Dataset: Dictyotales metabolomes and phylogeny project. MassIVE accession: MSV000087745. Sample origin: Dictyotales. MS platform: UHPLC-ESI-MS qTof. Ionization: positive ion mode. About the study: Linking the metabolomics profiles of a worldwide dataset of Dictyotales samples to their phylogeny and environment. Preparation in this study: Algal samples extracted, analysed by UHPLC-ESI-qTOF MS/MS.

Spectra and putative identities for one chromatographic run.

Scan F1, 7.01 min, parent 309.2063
81.0693 = 827 "C6H9+"
91.0534 = 814 "C7H7+"
93.0698 = 557 "C7H9+"
95.0485 = 481 "C6H7O+"
95.0857 = 532 "C7H11+"
107.0838 = 519
109.0646 = 557 "C7H9O+"
119.0851 = 1000 "C9H11+"
121.0646 = 359 "C8H9O+"
121.1011 = 544 "C9H13+"
123.0795 = 409
125.0955 = 359 "C8H13O+"
131.0859 = 583 "C10H11+"
133.1002 = 485
137.0986 = 456
145.1019 = 506 "C11H13+"
273.1859 = 519 "C18H25O2+ loss of 2 H2O"
291.1948 = 490 "C18H27O3+ loss of H2O"
What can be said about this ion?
Ion formula C18H29O4+; adduct and structure open. Confidence 0.99.

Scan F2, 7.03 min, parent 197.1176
79.0548 = 230 "C6H7+"
83.0483 = 137
91.0541 = 643 "C7H7+"
93.0701 = 527 "C7H9+"
95.0495 = 248 "C6H7O+"
105.0703 = 1000 "C8H9+ loss of C3H8O3"
107.0855 = 884 "C8H11+ loss of C3H6O3"
109.0998 = 139
117.0696 = 144 "C9H9+ loss of C2H8O3"
119.0850 = 146 "C9H11+ loss of C2H6O3"
133.1016 = 649 "C10H13+ loss of CH2O2 + H2O"
134.1082 = 188 "C10H14+•"
135.1165 = 274 "C10H15+ loss of CH2O3"
146.9629 = 160
151.1118 = 139 "C10H15O+ loss of CH2O2"
161.0950 = 355
179.1067 = 680 "C11H15O2+ loss of H2O"
197.1202 = 153
Identity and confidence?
Level 3: C11H16O3 | [M+H]+ | Loliolide or isomer | CC1(C)CC(O)CC2(C)OC(=O)C=C12. Belongs to Organoheterocyclic compounds > Benzofurans.

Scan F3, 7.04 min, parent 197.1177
91.0546 = 349 "C7H7+"
93.0701 = 385 "C7H9+"
95.0495 = 188 "C6H7O+"
95.0866 = 154 "C7H11+"
105.0702 = 891 "C8H9+ loss of C3H8O3"
107.0857 = 466 "C8H11+ loss of C3H6O3"
115.0547 = 150 "C9H7+ loss of C2H10O3"
119.0905 = 166
131.0852 = 147 "C10H11+ loss of CH6O3"
133.1014 = 646 "C10H13+ loss of CH2O2 + H2O"
134.1111 = 135
135.1181 = 404
143.0225 = 150
151.1124 = 147 "C10H15O+ loss of CH2O2"
161.0969 = 264 "C11H13O+ loss of 2 H2O"
176.9707 = 143
179.1061 = 1000 "C11H15O2+ loss of H2O"
197.1149 = 264
Best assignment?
C11H16O3, [M+H]+: Loliolide or an isomer (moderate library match). CC1(C)CC(O)CC2(C)OC(=O)C=C12. Compound class: Benzofurans.

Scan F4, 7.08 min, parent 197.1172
77.0400 = 137
79.0550 = 166 "C6H7+"
91.0547 = 570 "C7H7+"
93.0694 = 532 "C7H9+"
105.0702 = 511 "C8H9+ loss of C3H8O3"
106.0777 = 116 "C8H10+•"
107.0858 = 1000 "C8H11+ loss of C3H6O3"
108.9588 = 147
109.0628 = 220
109.1006 = 161 "C8H13+ loss of C3H4O3"
125.0006 = 147
133.1006 = 705 "C10H13+ loss of CH2O2 + H2O"
135.1176 = 459 "C10H15+ loss of CH2O3"
146.9612 = 206
161.0975 = 383
167.9726 = 142
179.1066 = 638 "C11H15O2+ loss of H2O"
181.0123 = 116
Annotation?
Ion C11H17O3+, likely [M+H]+ of C11H16O3; structure open. Confidence 0.95.
Structure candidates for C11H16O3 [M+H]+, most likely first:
- Loliolide, CC1(C)CC(O)CC2(C)OC(=O)C=C12: 47%
- 2-hydroxy-8-methyl-10-oxatricyclo[5.4.0.04,8]undecan-9-one, CC12C(=O)OCC3C(O)CC1CCC32: 8%
- 8-hydroxy-5,5-dimethyl-4-oxatricyclo[5.2.1.02,6]decan-3-one, CC1(C)OC(=O)C2C3CC(O)C(C3)C21: 6%
- CC(C)(O)C1C2CC3OC(=O)C1C3C2: 3%
- something else: 36%

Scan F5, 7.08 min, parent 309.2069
55.0542 = 325 "C4H7+"
79.0541 = 404 "C6H7+"
81.0698 = 1000 "C6H9+"
91.0547 = 380 "C7H7+"
93.0703 = 407 "C7H9+"
95.0880 = 492
105.0697 = 732 "C8H9+"
109.0648 = 552 "C7H9O+"
117.0698 = 298 "C9H9+"
119.0860 = 366 "C9H11+"
121.1016 = 407 "C9H13+"
123.0800 = 303 "C8H11O+"
131.0842 = 443
133.1010 = 369 "C10H13+"
145.1010 = 292 "C11H13+"
147.1163 = 279 "C11H15+"
189.1264 = 309
275.2106 = 323
Which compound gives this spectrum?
Ion formula probably C18H29O4+. Confidence 0.78.

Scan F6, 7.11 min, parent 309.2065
79.0542 = 695 "C6H7+"
81.0704 = 1000 "C6H9+"
91.0541 = 763 "C7H7+"
93.0710 = 799 "C7H9+"
95.0500 = 438 "C6H7O+"
95.0850 = 771 "C7H11+"
105.0706 = 570 "C8H9+"
107.0857 = 502 "C8H11+"
109.0651 = 615 "C7H9O+"
119.0859 = 775 "C9H11+"
122.0597 = 647
131.0883 = 466
143.0870 = 510
145.1024 = 414
273.1847 = 410 "C18H25O2+ loss of 2 H2O"
273.1988 = 454
275.2023 = 526
290.2147 = 679
Identity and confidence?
Ion formula C18H29O4+; adduct and structure open. Confidence 0.98.

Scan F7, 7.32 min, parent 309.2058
79.0539 = 323 "C6H7+"
81.0692 = 555 "C6H9+"
91.0543 = 410 "C7H7+"
93.0695 = 1000 "C7H9+"
95.0856 = 310 "C7H11+"
105.0696 = 877 "C8H9+"
107.0493 = 358 "C7H7O+"
107.0856 = 510 "C8H11+"
109.1011 = 329 "C8H13+"
117.0700 = 436 "C9H9+"
119.0851 = 520 "C9H11+"
131.0849 = 468 "C10H11+"
135.0805 = 342 "C9H11O+"
157.1025 = 310
159.1171 = 416 "C12H15+"
273.1774 = 358
275.2005 = 365
291.1983 = 387
What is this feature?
Ion formula C18H29O4+; adduct and structure open. Confidence 1.00.

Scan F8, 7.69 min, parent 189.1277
91.0535 = 1000 "C7H7+ loss of C6H10O"
104.0616 = 299 "C8H8+•"
105.0700 = 500 "C8H9+ loss of C5H8O"
115.0540 = 476 "C9H7+ loss of C4H10O"
117.0695 = 655 "C9H9+ loss of C4H8O"
119.0846 = 736
130.0775 = 341 "C10H10+•"
131.0858 = 445 "C10H11+ loss of C3H6O"
133.0633 = 255
141.0694 = 391 "C11H9+ loss of C2H8O"
145.1028 = 295
147.1173 = 801 "C11H15+ loss of C2H2O"
156.0949 = 393
157.0972 = 203
159.0799 = 240 "C11H11O+ loss of C2H6"
171.1177 = 365 "C13H15+ loss of H2O"
174.1037 = 227 "C12H14O+•"
189.1252 = 448
What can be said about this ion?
Ion formula C13H17O+; adduct and structure open. Confidence 0.98.
